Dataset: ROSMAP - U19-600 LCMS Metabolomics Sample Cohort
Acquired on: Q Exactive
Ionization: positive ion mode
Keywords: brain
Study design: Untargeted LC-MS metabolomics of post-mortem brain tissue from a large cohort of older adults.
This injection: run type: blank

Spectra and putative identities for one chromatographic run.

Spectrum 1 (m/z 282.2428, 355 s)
57.0707 (100%) [C4H9+]; 69.0706 (36%) [C5H9+]; 71.0863 (51%) [C5H11+]; 83.0862 (35%) [C6H11+]; 85.0654 (40%) [C5H9O+]; 95.0861 (36%) [C7H11+]; 147.1171 (35%) [C11H15+]; 151.1119 (30%) [C10H15O+]; 153.0548 (32%); 165.1275 (53%) [C11H17O+].
What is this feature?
Composition C17H32NO2+; not identified further.

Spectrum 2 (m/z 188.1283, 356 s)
55.0551 (46%) [C4H7+]; 67.0550 (29%) [C5H7+]; 79.0549 (85%) [C6H7+]; 81.0705 (33%) [C6H9+]; 83.0862 (35%) [C6H11+]; 93.0704 (50%) [C7H9+]; 97.1017 (58%) [C7H13+]; 107.0859 (54%) [C8H11+]; 125.0963 (100%) [C8H13O+]; 170.1177 (29%) [C9H16NO2+].
What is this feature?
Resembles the [M+H]+ spectrum of Azelaic acid (O=C(O)CCCCCCCC(=O)O, m/z 189.1121); the precursor differs by +HN -O. Ion C9H18NO3+, neutral C9H17NO3. The formula is firmer than the structure.

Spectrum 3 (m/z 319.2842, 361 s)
71.0863 (5%) [C5H11+]; 85.1018 (4%) [C6H13+]; 89.0603 (100%); 90.0636 (4%); 107.0707 (6%) [C4H11O3+]; 111.0805 (4%); 119.0858 (19%); 133.0863 (7%); 151.0966 (68%) [C6H15O4+]; 152.1001 (5%).
Best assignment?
Level 3: C18H38O4 | [M+H]+ | Triethylene Glycol Monododecyl Ether or isomer | CCCCCCCCCCCCOCCOCCOCCO Chain, branch and double-bond positions are not determined.

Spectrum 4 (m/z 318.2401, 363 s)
57.0707 (9%) [C4H9+]; 59.0500 (12%) [C3H7O+]; 71.0863 (6%) [C5H11+]; 80.9484 (8%); 85.1018 (6%) [C6H13+]; 89.0602 (11%); 95.0860 (5%) [C7H11+]; 109.1019 (4%) [C8H13+]; 151.0969 (4%); 318.2404 (100%) [precursor].
What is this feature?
Composition C18H33NNaO2+; not identified further. Another ion of the same compound would help confirm this.

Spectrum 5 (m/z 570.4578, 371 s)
87.0446 (4%) [C4H7O2+]; 89.0602 (100%) [C4H9O2+]; 90.0636 (4%); 133.0860 (62%) [C6H13O3+]; 134.0893 (4%); 177.1122 (13%) [C8H17O4+]; 283.1751 (2%); 327.2012 (2%); 371.2275 (15%); 372.2310 (3%).
Identity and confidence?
Ion C29H64NO9+, likely [M+NH4]+ of C29H60O9; structure open.
Ranked candidates for C29H60O9 [M+NH4]+: CCCCCCCCCCCC(C)OCCOCCOCCOCCOCCOCCOCCOCCO, p=26%; CCCCCCCCCCCCCOCCOCCOCCOCCOCCOCCOCCOCCO, p=14%; CCCCCCCCCCC(CC)OCCOCCOCCOCCOCCOCCOCCOCCO (in silico), p=4%; CCCCCCC(CCCCCC)OCCOCCOCCOCCOCCOCCOCCOCCO (in silico), p=3%; not listed, p=53%
